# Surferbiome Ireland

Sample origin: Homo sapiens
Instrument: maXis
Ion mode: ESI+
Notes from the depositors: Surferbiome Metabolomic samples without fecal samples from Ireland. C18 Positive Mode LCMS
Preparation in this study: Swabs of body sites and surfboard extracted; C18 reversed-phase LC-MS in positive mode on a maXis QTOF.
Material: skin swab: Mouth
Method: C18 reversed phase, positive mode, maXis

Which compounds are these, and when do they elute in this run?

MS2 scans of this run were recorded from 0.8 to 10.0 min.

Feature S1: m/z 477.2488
105.0339 (13, C7H5O+), 117.0902 (20, C6H13O2+), 123.0425 (4), 163.0754 (100, C10H11O2+), 164.0788 (8), 227.1260 (3), 239.1289 (93, C13H19O4+), 240.1308 (13), 241.1295 (3), 245.1396 (3)
Feature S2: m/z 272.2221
76.0104 (3), 90.0551 (100, C3H8NO2+), 95.0874 (5), 97.0648 (3), 111.0826 (3), 127.1108 (3), 129.0929 (5), 139.1077 (4), 183.1727 (5), 183.1904 (3), 184.1762 (4), 219.2115 (8), 237.2234 (7), 255.2116 (4), 255.2324 (9), 272.2232 (32, C15H30NO3+ (precursor))
Feature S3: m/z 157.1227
79.0506 (7), 81.0694 (32, C6H9+), 83.0827 (10), 85.0986 (12), 91.0527 (8), 93.0707 (21, C7H9+), 95.0858 (25, C7H11+), 96.0892 (12), 97.0654 (30, C6H9O+), 97.0986 (23), 98.1057 (12), 99.0768 (8), 101.0583 (11), 111.0108 (12), 111.0778 (8), 111.1171 (40, C8H15+), 112.1236 (13), 113.0622 (8), 115.0941 (13), 115.1261 (10), 116.0771 (14), 121.1015 (56, C9H13+), 122.1029 (7), 122.9985 (10), 124.1121 (12), 127.1086 (4), 130.1226 (12), 138.1075 (13), 139.0740 (9), 139.1113 (100, C9H15O+), 140.1154 (39), 141.1256 (4), 155.0528 (4), 157.1228 (82, C9H17O2+ (precursor))
Feature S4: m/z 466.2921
85.1024 (16), 98.9819 (15), 99.0452 (14), 100.8676 (16), 109.1040 (16), 117.0945 (16), 123.0562 (16), 127.8425 (16), 139.1256 (15), 148.9848 (18), 203.1302 (17, C13H17NO+•), 219.1229 (15), 223.1459 (15, C10H24O3P+), 227.1426 (15, C16H19O+), 251.2437 (22), 256.9726 (14), 276.2292 (14), 282.0243 (15), 291.0892 (14), 294.2783 (22, C19H36NO+), 312.3062 (16), 325.2737 (89, C20H37O3+), 326.2763 (29), 327.2885 (18, C20H39O3+), 337.6652 (17), 405.2388 (27, C20H38O6P+), 415.2883 (15), 431.3462 (17), 448.2812 (49, C22H43NO6P+), 448.3227 (14), 449.2791 (18), 449.3204 (16), 459.7953 (15), 464.3046 (29), 464.3450 (15), 466.2918 (100, C22H45NO7P+ (precursor))
Feature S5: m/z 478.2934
115.1154 (3), 123.0758 (3), 123.1128 (4), 138.1006 (3), 147.1152 (4), 149.0576 (4), 153.0889 (4), 155.1082 (3), 161.1371 (4), 163.1459 (3), 166.0839 (4), 167.0717 (4), 168.1139 (4), 175.1132 (4), 184.0756 (6, C12H10NO+), 198.1019 (4), 218.1354 (4), 263.2299 (4), 290.1465 (4), 295.8362 (4), 299.2501 (5), 300.1598 (4), 306.2762 (6), 336.8440 (4), 337.2750 (100, C21H37O3+), 338.2762 (21), 339.2810 (3), 369.1253 (4), 406.2740 (4), 413.1624 (4), 427.2977 (4), 458.2453 (4), 475.3635 (4), 476.2755 (5), 476.3051 (4), 478.2897 (7, C23H45NO7P+ (precursor))
Feature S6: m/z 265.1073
87.0424 (7), 101.0593 (8, C5H9O2+), 117.0664 (8), 130.0409 (7), 145.0656 (15, C10H9O+), 148.0883 (6), 160.0829 (6), 164.1064 (6), 167.0689 (11), 169.0815 (6), 173.0590 (36, C11H9O2+), 173.1300 (7), 174.0616 (6), 175.1445 (6), 190.0643 (19), 190.0958 (6), 196.0534 (8), 203.0660 (8), 204.1427 (6), 205.0865 (100, C12H13O3+), 206.0877 (22), 206.1928 (7), 214.0821 (6), 215.1246 (6), 217.0860 (23, C13H13O3+), 218.0879 (6), 223.0976 (8, C12H15O4+), 230.1542 (6), 231.1365 (7), 235.1016 (11), 246.1838 (14), 247.0967 (7, C14H15O4+), 247.2485 (6), 249.1144 (6), 263.1301 (6), 263.2075 (7)
Feature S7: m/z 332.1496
91.0566 (4), 92.0571 (3), 103.0414 (3), 105.0347 (5), 132.1029 (4), 135.1221 (3), 139.1139 (5), 141.1275 (3), 142.1264 (3), 149.0600 (100, C9H9O2+), 150.0154 (3), 150.0634 (14), 152.1067 (3), 169.1206 (5), 173.1188 (5), 187.1369 (7), 203.1319 (4), 253.2296 (3), 267.1960 (3), 279.2307 (20), 280.2390 (8), 295.2254 (5), 315.1245 (9, C18H19O5+), 322.1342 (3)
Feature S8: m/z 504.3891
100.0946 (6), 111.0790 (6), 127.1155 (5), 149.0607 (8, C9H9O2+), 157.0870 (13), 158.0915 (6), 173.1277 (5), 175.0960 (7, C8H15O4+), 177.1121 (5), 195.1087 (5), 195.1392 (5, C12H19O2+), 201.1409 (5), 206.1932 (5), 213.1135 (64, C14H15NO+•), 213.1465 (5), 214.1161 (6), 214.8248 (5), 231.1217 (53, C11H19O5+), 313.2738 (53, C19H37O3+), 314.2800 (11), 315.2808 (5), 327.2457 (5), 331.2834 (6, C19H39O4+), 384.0262 (5), 443.3563 (6), 449.3238 (5), 457.2845 (5), 469.3525 (100, C27H49O6+), 470.3551 (42), 470.7896 (5), 471.3527 (9), 473.3767 (5), 487.2035 (8), 501.3731 (11), 502.3767 (8), 504.3829 (5)
Feature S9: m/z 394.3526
89.0612 (4), 133.0862 (11), 177.1118 (4), 195.1233 (21, C8H19O5+), 377.3264 (100, C21H45O5+), 378.3301 (23), 379.3291 (4)
Feature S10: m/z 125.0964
79.0524 (5), 81.0711 (8), 83.0488 (7, C5H7O+), 83.0863 (7, C6H11+), 97.1009 (14, C7H13+), 97.1179 (4), 107.0863 (13, C8H11+), 125.0969 (100, C8H13O+ (precursor))
Feature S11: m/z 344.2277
89.0581 (11), 105.0335 (35, C7H5O+), 125.1306 (5), 133.0882 (22), 134.0873 (4), 145.0225 (5), 157.0830 (6), 163.0756 (100, C10H11O2+), 164.0482 (4), 164.0771 (28), 177.1131 (17, C8H17O4+), 177.1416 (5), 179.0676 (5), 179.1181 (6), 181.0502 (7), 196.0117 (5), 196.0896 (5), 203.0649 (5), 215.1012 (5), 221.1395 (11), 227.1147 (5), 242.9539 (5), 248.1714 (5), 262.1283 (5), 263.0399 (5), 264.1145 (5), 270.1999 (5), 291.3400 (5), 323.0870 (5), 325.9051 (5), 326.2334 (6), 327.2013 (83, C14H31O8+), 328.2063 (11), 333.1289 (5), 342.1688 (9), 344.2277 (19, C14H34NO8+ (precursor))

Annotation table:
S1 (477.2488): Ion formula C26H37O8+; adduct and structure open. Class: Benzene and substituted derivatives. Eluted at 250 s.
S2 (272.2221): Ion C15H30NO3+, likely [M+H]+ of C15H29NO3; structure open. Class: Carboxylic acids and derivatives. (p = 0.92). Eluted at 348 s.
Candidates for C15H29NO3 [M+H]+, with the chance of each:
- N-Dodecanoyl-N-methylglycine, CCCCCCCCCCCC(=O)N(C)CC(=O)O, p=0.06
- 2-(dodecanoylamino)propanoic acid, CCCCCCCCCCCC(=O)NC(C)C(=O)O, p=0.05
- other, p=0.89
S3 (157.1227): Ion C9H17O2+, likely [M+H]+ of C9H16O2; structure open. Class: Lactones. (p = 0.92). Eluted at 195 s.
Candidates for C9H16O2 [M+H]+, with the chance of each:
- Delta-nonalactone, CCCCC1CCCC(=O)O1, p=0.24
- -Nonanolactone, CCCCCC1CCC(=O)O1, p=0.07
- 3-Methyl-4-octanolide, CCCCC1OC(=O)CC1C, p=0.06
- other, p=0.63
S4 (466.2921): Lipid: LPE 17:1 (C22H44NO7P, [M+H]+). Eluted at 351 s.
S5 (478.2934): Ion formula C23H45NO7P+; adduct and structure open. Class: Glycerophospholipids. Eluted at 341 s.
S6 (265.1073): Ion formula C14H17O5+; adduct and structure open. Eluted at 223 s.
S7 (332.1496): Ion formula C18H22NO5+; adduct and structure open. (p = 0.96). Eluted at 295 s.
S8 (504.3891): Ion formula C27H54NO7+; adduct and structure open. Class: Glycerolipids. (p = 0.99). Eluted at 466 s.
S9 (394.3526): Ion C21H48NO5+, likely [M+NH4]+ of C21H44O5; structure open. Class: Organooxygen compounds. Eluted at 405 s.
Candidates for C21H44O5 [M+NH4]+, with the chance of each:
- 2-[2-[2-(2-tridecoxyethoxy)ethoxy]ethoxy]ethanol, CCCCCCCCCCCCCOCCOCCOCCOCCO, p=0.24
- 2-[2-[2-[2-(11-methyldodecoxy)ethoxy]ethoxy]ethoxy]ethanol, CC(C)CCCCCCCCCCOCCOCCOCCOCCO, p=0.10
- CCCCCCCCCC(C)CCOCCOCCOCCOCCO (in silico), p=0.03
- other, p=0.63
S10 (125.0964): Ion formula C8H13O+; adduct and structure open. Eluted at 189 s.
Candidates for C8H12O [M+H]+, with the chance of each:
- 2,5,5-trimethylcyclopent-2-en-1-one, CC1=CCC(C)(C)C1=O, p=0.04
- 2,3-Dimethyl-2-cyclohexen-1-one, CC1=C(C)C(=O)CCC1, p=0.04
- 3,5-dimethylhexa-2,4-dienal, CC(C)=CC(C)=CC=O, p=0.03
- CC1=C(C=O)C(C)CC1 (in silico), p=0.03
- other, p=0.86
S11 (344.2277): Ion formula C14H34NO8+; adduct and structure open. Class: Organooxygen compounds. (p = 1.00). Eluted at 142 s.
